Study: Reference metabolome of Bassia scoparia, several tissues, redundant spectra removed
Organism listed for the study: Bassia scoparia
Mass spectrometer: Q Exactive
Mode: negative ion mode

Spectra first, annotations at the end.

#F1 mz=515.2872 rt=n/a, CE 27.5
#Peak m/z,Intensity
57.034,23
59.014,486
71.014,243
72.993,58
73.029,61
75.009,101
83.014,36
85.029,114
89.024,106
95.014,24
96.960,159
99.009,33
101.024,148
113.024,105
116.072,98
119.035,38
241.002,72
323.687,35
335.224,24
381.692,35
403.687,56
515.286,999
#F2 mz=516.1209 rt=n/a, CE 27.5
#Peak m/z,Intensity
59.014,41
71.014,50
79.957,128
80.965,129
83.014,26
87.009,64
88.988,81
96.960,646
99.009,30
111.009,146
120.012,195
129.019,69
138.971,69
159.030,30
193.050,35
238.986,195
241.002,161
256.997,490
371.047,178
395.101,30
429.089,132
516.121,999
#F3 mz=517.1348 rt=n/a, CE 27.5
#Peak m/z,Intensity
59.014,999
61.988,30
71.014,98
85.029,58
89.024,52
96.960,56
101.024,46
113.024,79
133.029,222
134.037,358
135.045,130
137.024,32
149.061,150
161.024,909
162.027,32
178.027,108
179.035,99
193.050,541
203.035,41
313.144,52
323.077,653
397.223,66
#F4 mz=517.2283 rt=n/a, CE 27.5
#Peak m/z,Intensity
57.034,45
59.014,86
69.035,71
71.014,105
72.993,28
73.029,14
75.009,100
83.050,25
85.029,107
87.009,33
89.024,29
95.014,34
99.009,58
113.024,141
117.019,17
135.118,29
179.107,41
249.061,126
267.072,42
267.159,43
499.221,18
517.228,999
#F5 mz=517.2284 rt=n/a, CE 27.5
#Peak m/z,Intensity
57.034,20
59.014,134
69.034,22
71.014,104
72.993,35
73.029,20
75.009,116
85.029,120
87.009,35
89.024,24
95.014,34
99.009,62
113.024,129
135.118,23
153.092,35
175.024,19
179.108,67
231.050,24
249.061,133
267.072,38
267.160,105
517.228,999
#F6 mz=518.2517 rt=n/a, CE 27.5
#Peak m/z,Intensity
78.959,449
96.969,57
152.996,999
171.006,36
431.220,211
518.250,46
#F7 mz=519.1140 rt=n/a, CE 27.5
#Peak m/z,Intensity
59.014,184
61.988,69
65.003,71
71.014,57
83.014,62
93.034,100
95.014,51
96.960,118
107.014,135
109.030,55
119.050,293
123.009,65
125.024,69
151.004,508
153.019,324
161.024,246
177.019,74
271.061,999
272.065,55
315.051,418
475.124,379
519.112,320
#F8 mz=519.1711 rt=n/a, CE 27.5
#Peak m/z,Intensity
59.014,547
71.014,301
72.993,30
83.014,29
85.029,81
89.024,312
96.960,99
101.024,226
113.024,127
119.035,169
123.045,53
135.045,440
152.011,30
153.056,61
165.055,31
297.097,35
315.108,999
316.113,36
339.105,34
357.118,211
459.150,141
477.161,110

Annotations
F1 (515.2872): Ion C26H43O10-, likely [M-H]- of C26H44O10; structure open.
Peak formulas, by exact mass: 57.034 C3H5O- | 59.014 C2H3O2- | 71.014 C3H3O2- | 72.993 C2HO3- | 73.029 C3H5O2- | 75.009 C2H3O3- | 83.014 C4H3O2- | 85.029 C4H5O2- | 89.024 C3H5O3- | 95.014 C5H3O2- | 99.009 C4H3O3- | 101.024 C4H5O3- | 113.024 C5H5O3- | 119.035 C4H7O4- | 335.224 C20H31O4- (C6H12O6 lost) | 515.286 C26H43O10- (precursor)
F2 (516.1209): Best formula C16H25F2N5O10S as [M-H]-; not identified further.
Peak formulas, by exact mass: 59.014 C2H3O2- | 71.014 C3H3O2- | 80.965 HO3S- | 83.014 C4H3O2- | 87.009 C3H3O3- | 88.988 C2HO4- | 96.960 HO4S- | 138.971 C2H3O5S- | 429.089 C16H18FN4O7S- (H6FNO3 lost) | 516.121 C16H24F2N5O10S- (precursor)
F3 (517.1348): Ion formula C25H25O12-; adduct and structure open.
Peak formulas, by exact mass: 59.014 C2H3O2- | 71.014 C3H3O2- | 85.029 C4H5O2- | 89.024 C3H5O3- | 101.024 C4H5O3- | 113.024 C5H5O3- | 133.029 C8H5O2- | 134.037 C8H6O2-• | 135.045 C8H7O2- | 149.061 C9H9O2- | 161.024 C9H5O3- | 178.027 C9H6O4-• | 179.035 C9H7O4- | 193.050 C10H9O4- | 203.035 C11H7O4- | 313.144 C19H21O4-
F4 (517.2283): Ion formula C24H37O12-; adduct and structure open.
Peak formulas, by exact mass: 57.034 C3H5O- | 59.014 C2H3O2- | 69.035 C4H5O- | 71.014 C3H3O2- | 72.993 C2HO3- | 73.029 C3H5O2- | 75.009 C2H3O3- | 83.050 C5H7O- | 85.029 C4H5O2- | 87.009 C3H3O3- | 89.024 C3H5O3- | 95.014 C5H3O2- | 99.009 C4H3O3- | 113.024 C5H5O3- | 117.019 C4H5O4- | 135.118 C10H15- | 179.107 C11H15O2- | 249.061 C9H13O8- | 267.072 C9H15O9- | 499.221 C24H35O11- (H2O lost) | 517.228 C24H37O12- (precursor)
F5 (517.2284): Ion formula C24H37O12-; adduct and structure open.
Peak formulas, by exact mass: 57.034 C3H5O- | 59.014 C2H3O2- | 69.034 C4H5O- | 71.014 C3H3O2- | 72.993 C2HO3- | 73.029 C3H5O2- | 75.009 C2H3O3- | 85.029 C4H5O2- | 87.009 C3H3O3- | 89.024 C3H5O3- | 95.014 C5H3O2- | 99.009 C4H3O3- | 113.024 C5H5O3- | 135.118 C10H15- | 153.092 C9H13O2- | 175.024 C6H7O6- | 179.108 C11H15O2- | 249.061 C9H13O8- | 267.160 C15H23O4- | 517.228 C24H37O12- (precursor)
F6 (518.2517): Lipid LPS 18:3 (C24H42NO9P, [M-H]-); chains and positions are not fixed.
Peak formulas, by exact mass: 78.959 O3P- | 96.969 H2O4P- | 152.996 C3H6O5P- | 518.250 C24H41NO9P- (precursor)
F7 (519.1140): Ion C24H23O13-, likely [M-H]- of C24H24O13; structure open.
Peak formulas, by exact mass: 59.014 C2H3O2- | 65.003 C4HO- | 71.014 C3H3O2- | 83.014 C4H3O2- | 93.034 C6H5O- | 95.014 C5H3O2- | 109.030 C6H5O2- | 119.050 C8H7O- | 125.024 C6H5O3- | 153.019 C7H5O4- | 161.024 C9H5O3- | 177.019 C9H5O4- | 271.061 C15H11O5- | 315.051 C16H11O7- | 475.124 C23H23O11- (CO2 lost) | 519.112 C24H23O13- (precursor)
Possible structures for C24H24O13 [M-H]- (probability): 22% O=C(O)CC(=O)OCC1OC(Oc2cc(O)c3c(c2)OC(c2ccc(O)cc2)CC3=O)C(O)C(O)C1O | 3% O=C(O)CC(=O)OCC1OC(Oc2ccc(C3CC(=O)c4c(O)cc(O)cc4O3)cc2)C(O)C(O)C1O (in silico) | 75% something else
F8 (519.1711): Ion formula C22H31O14-; adduct and structure open. Class: Organooxygen compounds.
Peak formulas, by exact mass: 59.014 C2H3O2- | 71.014 C3H3O2- | 85.029 C4H5O2- | 89.024 C3H5O3- | 101.024 C4H5O3- | 113.024 C5H5O3- | 119.035 C4H7O4- | 123.045 C7H7O2- | 135.045 C8H7O2- | 153.056 C8H9O3- | 315.108 C14H19O8- | 477.161 C20H29O13- (C2H2O lost)
